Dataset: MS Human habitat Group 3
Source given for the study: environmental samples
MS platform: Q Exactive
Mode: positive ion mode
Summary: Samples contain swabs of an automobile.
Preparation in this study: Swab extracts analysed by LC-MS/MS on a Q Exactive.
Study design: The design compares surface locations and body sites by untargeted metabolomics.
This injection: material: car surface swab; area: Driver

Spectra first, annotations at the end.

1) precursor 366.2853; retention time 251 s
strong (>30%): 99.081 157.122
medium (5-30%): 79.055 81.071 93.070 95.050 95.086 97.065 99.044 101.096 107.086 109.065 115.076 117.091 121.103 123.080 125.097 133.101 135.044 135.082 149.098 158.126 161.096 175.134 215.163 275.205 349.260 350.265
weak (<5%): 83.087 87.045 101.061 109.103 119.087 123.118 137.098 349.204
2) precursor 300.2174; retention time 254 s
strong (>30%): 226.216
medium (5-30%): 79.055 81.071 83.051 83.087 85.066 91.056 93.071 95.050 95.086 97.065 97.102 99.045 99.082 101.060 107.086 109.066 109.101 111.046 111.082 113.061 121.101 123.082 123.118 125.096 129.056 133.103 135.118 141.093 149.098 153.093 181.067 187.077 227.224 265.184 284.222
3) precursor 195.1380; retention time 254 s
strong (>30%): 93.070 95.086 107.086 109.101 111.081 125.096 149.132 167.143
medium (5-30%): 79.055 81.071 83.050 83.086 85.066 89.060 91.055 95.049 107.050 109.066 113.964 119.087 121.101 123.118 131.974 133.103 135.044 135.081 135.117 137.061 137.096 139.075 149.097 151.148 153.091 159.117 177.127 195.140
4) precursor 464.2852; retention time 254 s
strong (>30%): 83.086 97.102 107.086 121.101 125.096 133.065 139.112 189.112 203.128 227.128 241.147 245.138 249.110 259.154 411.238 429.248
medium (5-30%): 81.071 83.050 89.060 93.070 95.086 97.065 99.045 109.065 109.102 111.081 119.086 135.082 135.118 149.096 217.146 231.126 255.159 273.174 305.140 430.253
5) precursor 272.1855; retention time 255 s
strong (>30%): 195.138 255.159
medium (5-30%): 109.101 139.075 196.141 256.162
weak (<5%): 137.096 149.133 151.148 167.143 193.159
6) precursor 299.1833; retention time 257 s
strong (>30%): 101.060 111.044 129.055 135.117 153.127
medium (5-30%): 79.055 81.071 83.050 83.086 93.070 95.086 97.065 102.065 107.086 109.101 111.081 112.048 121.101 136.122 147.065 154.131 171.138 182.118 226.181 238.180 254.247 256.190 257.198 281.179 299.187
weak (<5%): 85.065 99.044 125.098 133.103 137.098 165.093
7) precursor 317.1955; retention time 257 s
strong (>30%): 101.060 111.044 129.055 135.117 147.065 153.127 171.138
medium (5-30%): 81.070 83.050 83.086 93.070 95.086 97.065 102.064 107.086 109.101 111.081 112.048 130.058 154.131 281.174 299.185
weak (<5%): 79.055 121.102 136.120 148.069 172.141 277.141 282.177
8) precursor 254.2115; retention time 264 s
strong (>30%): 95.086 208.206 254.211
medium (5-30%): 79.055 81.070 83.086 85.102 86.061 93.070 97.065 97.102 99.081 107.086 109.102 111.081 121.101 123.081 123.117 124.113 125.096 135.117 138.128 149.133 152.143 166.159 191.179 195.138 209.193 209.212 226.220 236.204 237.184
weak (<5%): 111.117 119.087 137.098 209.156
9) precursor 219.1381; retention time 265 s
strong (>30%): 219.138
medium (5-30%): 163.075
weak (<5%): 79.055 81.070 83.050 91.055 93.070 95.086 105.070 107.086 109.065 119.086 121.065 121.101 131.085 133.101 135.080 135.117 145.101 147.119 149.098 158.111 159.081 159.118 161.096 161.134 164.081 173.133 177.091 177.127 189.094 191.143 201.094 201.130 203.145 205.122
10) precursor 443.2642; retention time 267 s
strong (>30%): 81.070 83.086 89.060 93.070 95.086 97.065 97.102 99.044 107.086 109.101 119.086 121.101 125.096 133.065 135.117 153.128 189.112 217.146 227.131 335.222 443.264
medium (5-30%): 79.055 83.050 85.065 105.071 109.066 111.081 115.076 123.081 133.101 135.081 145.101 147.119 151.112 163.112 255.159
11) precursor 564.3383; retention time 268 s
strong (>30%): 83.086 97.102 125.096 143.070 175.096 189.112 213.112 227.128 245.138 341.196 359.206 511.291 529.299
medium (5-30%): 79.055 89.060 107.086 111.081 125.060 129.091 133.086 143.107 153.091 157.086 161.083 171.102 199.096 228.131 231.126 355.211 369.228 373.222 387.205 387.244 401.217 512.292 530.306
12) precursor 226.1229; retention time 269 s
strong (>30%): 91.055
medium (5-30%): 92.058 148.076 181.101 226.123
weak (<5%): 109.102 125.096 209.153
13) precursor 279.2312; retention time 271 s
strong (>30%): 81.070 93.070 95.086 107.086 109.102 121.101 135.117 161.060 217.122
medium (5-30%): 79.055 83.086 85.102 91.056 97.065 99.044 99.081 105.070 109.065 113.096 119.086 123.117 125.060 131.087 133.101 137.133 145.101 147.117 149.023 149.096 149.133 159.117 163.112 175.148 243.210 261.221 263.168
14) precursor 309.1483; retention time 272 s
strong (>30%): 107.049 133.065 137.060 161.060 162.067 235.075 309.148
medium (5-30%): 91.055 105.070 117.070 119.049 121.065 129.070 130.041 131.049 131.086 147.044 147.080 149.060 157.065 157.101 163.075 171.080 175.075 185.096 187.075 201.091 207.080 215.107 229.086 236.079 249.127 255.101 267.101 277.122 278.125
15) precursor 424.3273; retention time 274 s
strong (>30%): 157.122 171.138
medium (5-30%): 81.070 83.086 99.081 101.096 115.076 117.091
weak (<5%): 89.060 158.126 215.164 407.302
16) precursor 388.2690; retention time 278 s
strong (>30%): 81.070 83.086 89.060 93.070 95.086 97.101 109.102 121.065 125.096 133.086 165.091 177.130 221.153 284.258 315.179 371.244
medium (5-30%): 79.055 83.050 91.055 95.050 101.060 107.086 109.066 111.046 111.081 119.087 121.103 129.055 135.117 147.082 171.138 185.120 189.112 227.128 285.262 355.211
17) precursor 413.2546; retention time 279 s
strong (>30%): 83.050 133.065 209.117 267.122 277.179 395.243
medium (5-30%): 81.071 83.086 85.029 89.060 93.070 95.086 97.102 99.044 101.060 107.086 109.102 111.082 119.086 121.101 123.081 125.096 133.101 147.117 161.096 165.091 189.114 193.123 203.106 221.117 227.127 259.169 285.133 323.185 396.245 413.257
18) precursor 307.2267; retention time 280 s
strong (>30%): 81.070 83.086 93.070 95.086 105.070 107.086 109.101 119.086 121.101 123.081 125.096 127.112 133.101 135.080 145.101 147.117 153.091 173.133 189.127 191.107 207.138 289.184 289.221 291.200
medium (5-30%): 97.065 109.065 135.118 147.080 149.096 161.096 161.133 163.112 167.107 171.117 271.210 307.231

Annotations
1 (366.2853): Ion C18H40NO6+, likely [M+NH4]+ of C18H36O6; structure open.
Candidates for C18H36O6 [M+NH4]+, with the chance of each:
  CC1COC(C)COC(C)COC(C)COC(C)COC(C)CO1 0.07
  1,5,9,13,17,21-hexaoxacyclotetracosane, C1COCCCOCCCOCCCOCCCOCCCOC1 0.04
  C=CCOCC(C)OCC(C)OCC(C)OCC(C)OCC(C)O 0.04
  something else 0.85
2 (300.2174): Composition C16H30NO4+; not identified further.
3 (195.1380): Composition C12H19O2+; not identified further.
4 (464.2852): Composition C22H42NO9+; not identified further.
5 (272.1855): Composition C14H26NO4+; not identified further.
6 (299.1833): Composition C16H27O5+; not identified further.
7 (317.1955): Ion C16H29O6+, likely [M+H]+ of C16H28O6; structure open.
8 (254.2115): Composition C15H28NO2+; not identified further.
9 (219.1381): Composition C14H19O2+; not identified further.
10 (443.2642): Composition C23H39O8+; not identified further.
11 (564.3383): Composition C27H50NO11+; not identified further.
12 (226.1229): Composition C15H16NO+; not identified further.
13 (279.2312): Level 3: C18H30O2 | [M+H]+ | FA 18:3 or isomer.
14 (309.1483): Composition C20H21O3+; not identified further.
15 (424.3273): Ion C21H46NO7+, likely [M+NH4]+ of C21H42O7; structure open.
Candidates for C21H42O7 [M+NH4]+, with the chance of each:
  C=CCOCC(C)OCC(C)OCC(C)OCC(C)OCC(C)OCC(C)O 0.17
  C=CCOCCCOCCCOCCCOCCCOCCCOCCCO (in silico) 0.04
  something else 0.79
16 (388.2690): Composition C20H38NO6+; not identified further.
17 (413.2546): Ion C22H37O7+, likely [M+H]+ of C22H36O7; structure open.
18 (307.2267): Ion C19H31O3+, likely [M+H]+ of C19H30O3; structure open.
